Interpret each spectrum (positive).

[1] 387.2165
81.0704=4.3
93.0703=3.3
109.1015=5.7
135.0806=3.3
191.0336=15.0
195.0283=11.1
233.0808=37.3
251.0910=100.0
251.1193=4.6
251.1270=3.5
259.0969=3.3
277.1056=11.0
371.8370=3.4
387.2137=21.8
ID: Ion C23H31O5+, likely [M+H]+ of C23H30O5; structure open. Likely class: Benzopyrans. Elutes at 9.0 min.
Ranked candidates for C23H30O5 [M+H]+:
  CC(C)CC(=O)c1c(O)c(C=O)c(O)c2c1OC1(C)C(C2)CC2(C(C)C)CC21, p=0.06
  euglobal IIC, CC(C)CC(=O)c1c(O)c(C=O)c2c(c1O)CC1CC(C(C)C)C=CC1(C)O2, p=0.05
  euglobal T1, CC(C)CC(=O)c1c(O)c(C=O)c(O)c2c1OC1(C)C=CC(C(C)C)CC1C2, p=0.04
  Euglobal Ib, CC(C)CC1CC2(CCC3(C(C)C)CC23)Oc2c(C=O)c(O)c(C=O)c(O)c21, p=0.04
  Euglobal G3, CC(C)CC(=O)c1c(O)c(C=O)c2c(c1O)CCC1(CCC3CC1C3(C)C)O2, p=0.03
  other, p=0.78
Assigned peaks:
  81.0704 C6H9+
  109.1015 C8H13+
  191.0336 C10H7O4+
  195.0283 C9H7O5+
  233.0808 C13H13O4+
  251.0910 C13H15O5+
  387.2137 C23H31O5+ precursor

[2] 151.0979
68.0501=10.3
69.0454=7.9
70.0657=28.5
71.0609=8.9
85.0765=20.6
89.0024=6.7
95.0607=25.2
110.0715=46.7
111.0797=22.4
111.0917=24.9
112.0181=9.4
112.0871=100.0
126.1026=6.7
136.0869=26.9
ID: Ion formula C7H11N4+; adduct and structure open. Elutes at 9.7 min.
Assigned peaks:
  68.0501 C4H6N+ (loss of C3H5N3)
  69.0454 C3H5N2+ (loss of C4H6N2)
  70.0657 C4H8N+ (loss of C3H3N3)
  71.0609 C3H7N2+ (loss of C4H4N2)
  85.0765 C4H9N2+ (loss of C3H2N2)
  95.0607 C5H7N2+ (loss of C2H4N2)
  110.0715 C5H8N3+ (loss of C2H3N)
  111.0917 C6H11N2+ (loss of CN2)
  112.0871 C5H10N3+ (loss of C2HN)

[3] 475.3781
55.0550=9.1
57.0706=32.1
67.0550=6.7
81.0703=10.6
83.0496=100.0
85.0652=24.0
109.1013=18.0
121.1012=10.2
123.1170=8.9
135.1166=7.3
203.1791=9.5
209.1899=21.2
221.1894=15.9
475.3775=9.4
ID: Ion formula probably C30H51O4+. This ion alone may not settle the call. Elutes at 8.8 min.
Assigned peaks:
  55.0550 C4H7+
  57.0706 C4H9+
  67.0550 C5H7+
  81.0703 C6H9+
  83.0496 C5H7O+
  85.0652 C5H9O+
  109.1013 C8H13+
  121.1012 C9H13+
  123.1170 C9H15+
  135.1166 C10H15+
  203.1791 C15H23+
  209.1899 C14H25O+
  475.3775 C30H51O4+ precursor

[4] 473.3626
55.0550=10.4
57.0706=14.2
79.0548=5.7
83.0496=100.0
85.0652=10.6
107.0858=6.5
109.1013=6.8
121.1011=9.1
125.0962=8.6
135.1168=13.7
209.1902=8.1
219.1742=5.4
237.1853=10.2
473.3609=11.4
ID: Ion formula C30H49O4+; adduct and structure open. Elutes at 8.7 min.
Assigned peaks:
  55.0550 C4H7+
  57.0706 C4H9+
  79.0548 C6H7+
  83.0496 C5H7O+
  85.0652 C5H9O+
  107.0858 C8H11+
  109.1013 C8H13+
  121.1011 C9H13+
  125.0962 C8H13O+
  135.1168 C10H15+
  209.1902 C14H25O+
  219.1742 C15H23O+
  237.1853 C15H25O2+
  473.3609 C30H49O4+ precursor

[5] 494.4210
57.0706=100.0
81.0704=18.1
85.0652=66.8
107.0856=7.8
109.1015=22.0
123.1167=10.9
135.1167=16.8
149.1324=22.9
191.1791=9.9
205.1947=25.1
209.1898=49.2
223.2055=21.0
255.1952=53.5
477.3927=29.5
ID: Ion formula C30H56NO4+; adduct and structure open. Elutes at 9.0 min.
Assigned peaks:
  57.0706 C4H9+
  81.0704 C6H9+
  85.0652 C5H9O+
  107.0856 C8H11+
  109.1015 C8H13+
  123.1167 C9H15+
  135.1167 C10H15+
  149.1324 C11H17+
  191.1791 C14H23+
  205.1947 C15H25+
  209.1898 C14H25O+
  223.2055 C15H27O+
  255.1952 C15H27O3+

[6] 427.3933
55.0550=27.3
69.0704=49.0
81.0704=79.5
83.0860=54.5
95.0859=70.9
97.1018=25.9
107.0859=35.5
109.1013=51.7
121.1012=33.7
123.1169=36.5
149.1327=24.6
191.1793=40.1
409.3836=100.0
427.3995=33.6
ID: Ion C30H51O+, likely [M+H]+ of C30H50O; structure open. Elutes at 9.3 min.
Assigned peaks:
  55.0550 C4H7+
  69.0704 C5H9+
  81.0704 C6H9+
  83.0860 C6H11+
  95.0859 C7H11+
  97.1018 C7H13+
  107.0859 C8H11+
  109.1013 C8H13+
  121.1012 C9H13+
  123.1169 C9H15+
  149.1327 C11H17+
  191.1793 C14H23+
  409.3836 C30H49+ (loss of H2O)

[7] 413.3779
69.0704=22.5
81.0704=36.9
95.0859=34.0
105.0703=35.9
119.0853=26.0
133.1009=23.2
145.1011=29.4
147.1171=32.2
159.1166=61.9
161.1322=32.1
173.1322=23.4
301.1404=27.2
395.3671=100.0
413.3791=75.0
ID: Ion formula C29H49O+; adduct and structure open. Likely class: Steroids and steroid derivatives. Elutes at 9.2 min.
Assigned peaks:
  69.0704 C5H9+
  81.0704 C6H9+
  95.0859 C7H11+
  105.0703 C8H9+
  119.0853 C9H11+
  133.1009 C10H13+
  145.1011 C11H13+
  147.1171 C11H15+
  159.1166 C12H15+
  161.1322 C12H17+
  173.1322 C13H17+
  395.3671 C29H47+ (loss of H2O)
  413.3791 C29H49O+ precursor

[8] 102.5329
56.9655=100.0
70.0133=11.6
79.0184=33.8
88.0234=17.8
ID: Unassigned. Elutes at 7.5 min.

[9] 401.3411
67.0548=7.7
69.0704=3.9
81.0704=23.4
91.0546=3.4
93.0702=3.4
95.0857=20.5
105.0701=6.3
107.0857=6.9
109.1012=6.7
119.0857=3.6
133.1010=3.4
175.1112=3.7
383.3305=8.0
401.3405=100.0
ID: Ion formula C27H45O2+; adduct and structure open. Elutes at 8.9 min.
Assigned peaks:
  67.0548 C5H7+
  69.0704 C5H9+
  81.0704 C6H9+
  91.0546 C7H7+
  93.0702 C7H9+
  95.0857 C7H11+
  105.0701 C8H9+
  107.0857 C8H11+
  109.1012 C8H13+
  119.0857 C9H11+
  133.1010 C10H13+
  175.1112 C12H15O+
  383.3305 C27H43O+ (loss of H2O)
  401.3405 C27H45O2+ precursor

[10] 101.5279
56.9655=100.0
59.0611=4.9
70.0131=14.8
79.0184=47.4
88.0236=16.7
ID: Unknown. Elutes at 6.3 min.

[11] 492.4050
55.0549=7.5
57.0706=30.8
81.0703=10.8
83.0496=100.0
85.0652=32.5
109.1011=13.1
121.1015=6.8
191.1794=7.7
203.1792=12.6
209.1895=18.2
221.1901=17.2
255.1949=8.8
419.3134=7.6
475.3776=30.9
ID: Ion formula probably C30H54NO4+. Elutes at 8.9 min.
Assigned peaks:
  55.0549 C4H7+
  57.0706 C4H9+
  81.0703 C6H9+
  83.0496 C5H7O+
  85.0652 C5H9O+
  109.1011 C8H13+
  121.1015 C9H13+
  191.1794 C14H23+
  203.1792 C15H23+
  209.1895 C14H25O+
  221.1901 C15H25O+
  255.1949 C15H27O3+
  475.3776 C30H51O4+ (loss of NH3)

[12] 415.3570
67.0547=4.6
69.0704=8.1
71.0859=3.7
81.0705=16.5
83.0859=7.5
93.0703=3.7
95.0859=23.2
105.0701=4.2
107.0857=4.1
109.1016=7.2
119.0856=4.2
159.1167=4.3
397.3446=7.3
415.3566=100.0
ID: Ion C28H47O2+, likely [M+H]+ of C28H46O2; structure open. Elutes at 9.1 min.
Ranked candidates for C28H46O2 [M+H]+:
  7-Ketocampesterol, CC(C)C(C)CCC(C)C1CCC2C3C(=O)C=C4CC(O)CCC4(C)C3CCC12C, p=0.12
  CC(C)C(C)CCC(C)C1CCC2C3C(C=O)=C4CC(O)CCC4(C)C3CCC12C, p=0.10
  5a-Campestan-3,6-dion, CC(C)C(C)CCC(C)C1CCC2C3CC(=O)C4CC(=O)CCC4(C)C3CCC12C, p=0.04
  CCC(CCCC1CCC2C3C(=O)C=C4CC(O)CCC4(C)C3CCC12C)C(C)C, p=0.04
  CC(CCCC(C)(C)C)C1CCC2C3C(=O)C=C4CC(O)CCC4(C)C3CCC12C, p=0.03
  other, p=0.67
Assigned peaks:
  67.0547 C5H7+
  69.0704 C5H9+
  71.0859 C5H11+
  81.0705 C6H9+
  83.0859 C6H11+
  93.0703 C7H9+
  95.0859 C7H11+
  105.0701 C8H9+
  107.0857 C8H11+
  109.1016 C8H13+
  119.0856 C9H11+
  159.1167 C12H15+
  415.3566 C28H47O2+ precursor

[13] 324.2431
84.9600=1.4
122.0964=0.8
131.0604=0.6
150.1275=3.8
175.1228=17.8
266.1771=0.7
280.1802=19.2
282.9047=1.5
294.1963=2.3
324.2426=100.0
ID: Ion formula C21H30N3+; adduct and structure open. Elutes at 5.4 min.
Assigned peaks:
  122.0964 C8H12N+
  150.1275 C10H16N+
  175.1228 C11H15N2+
  280.1802 C18H22N3+ (loss of C3H8)
  294.1963 C19H24N3+ (loss of C2H6)
  324.2426 C21H30N3+ precursor

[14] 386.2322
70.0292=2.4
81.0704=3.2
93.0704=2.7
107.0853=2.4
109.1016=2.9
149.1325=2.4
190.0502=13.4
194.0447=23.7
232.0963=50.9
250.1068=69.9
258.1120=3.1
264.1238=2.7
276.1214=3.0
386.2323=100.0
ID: Ion formula probably C23H32NO4+. Elutes at 7.6 min.
Assigned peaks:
  81.0704 C6H9+
  109.1016 C8H13+
  190.0502 C10H8NO3+
  194.0447 C9H8NO4+
  232.0963 C13H14NO3+
  250.1068 C13H16NO4+
  258.1120 C15H16NO3+
  386.2323 C23H32NO4+ precursor

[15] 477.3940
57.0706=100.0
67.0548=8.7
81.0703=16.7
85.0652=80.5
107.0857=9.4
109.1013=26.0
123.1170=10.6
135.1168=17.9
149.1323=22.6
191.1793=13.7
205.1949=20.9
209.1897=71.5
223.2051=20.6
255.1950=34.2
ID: Ion formula C30H53O4+; adduct and structure open. Elutes at 9.0 min.
Assigned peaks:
  57.0706 C4H9+
  67.0548 C5H7+
  81.0703 C6H9+
  85.0652 C5H9O+
  107.0857 C8H11+
  109.1013 C8H13+
  123.1170 C9H15+
  135.1168 C10H15+
  149.1323 C11H17+
  191.1793 C14H23+
  205.1949 C15H25+
  209.1897 C14H25O+
  223.2051 C15H27O+
  255.1950 C15H27O3+

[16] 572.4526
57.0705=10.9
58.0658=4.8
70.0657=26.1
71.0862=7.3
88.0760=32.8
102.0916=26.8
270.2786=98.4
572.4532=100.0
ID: The ion is best explained as C32H62NO7+. Elutes at 9.2 min.
Assigned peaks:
  57.0705 C4H9+
  58.0658 C3H8N+
  70.0657 C4H8N+
  71.0862 C5H11+
  88.0760 C4H10NO+
  102.0916 C5H12NO+
  270.2786 C17H36NO+
  572.4532 C32H62NO7+ precursor

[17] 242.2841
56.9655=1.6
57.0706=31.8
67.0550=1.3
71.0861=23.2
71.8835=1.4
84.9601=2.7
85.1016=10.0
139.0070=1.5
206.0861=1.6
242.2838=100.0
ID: Ion formula C16H36N+; adduct and structure open. Likely class: Organonitrogen compounds. Elutes at 6.6 min.
Assigned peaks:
  57.0706 C4H9+
  71.0861 C5H11+
  85.1016 C6H13+
  242.2838 C16H36N+ precursor

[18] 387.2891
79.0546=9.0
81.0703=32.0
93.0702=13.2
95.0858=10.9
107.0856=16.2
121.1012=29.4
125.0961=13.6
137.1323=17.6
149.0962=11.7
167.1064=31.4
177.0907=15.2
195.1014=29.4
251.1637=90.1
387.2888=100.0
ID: Ion formula C25H39O3+; adduct and structure open. Elutes at 8.8 min.
Assigned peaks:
  79.0546 C6H7+
  81.0703 C6H9+
  93.0702 C7H9+
  95.0858 C7H11+
  107.0856 C8H11+
  121.1012 C9H13+
  125.0961 C8H13O+
  137.1323 C10H17+
  149.0962 C10H13O+
  167.1064 C10H15O2+
  177.0907 C11H13O2+
  195.1014 C11H15O3+
  251.1637 C15H23O3+
  387.2888 C25H39O3+ precursor

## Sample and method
Mass spectrometer: Q Exactive Plus
Material: backyard soil
Extract: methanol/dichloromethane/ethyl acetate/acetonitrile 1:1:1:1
State: CA
Method: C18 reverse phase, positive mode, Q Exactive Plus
Setting: city: San Clemente
Project: Universtiy of Oklahoma USA soils 2019
Keywords: soil, citizen science
Accession: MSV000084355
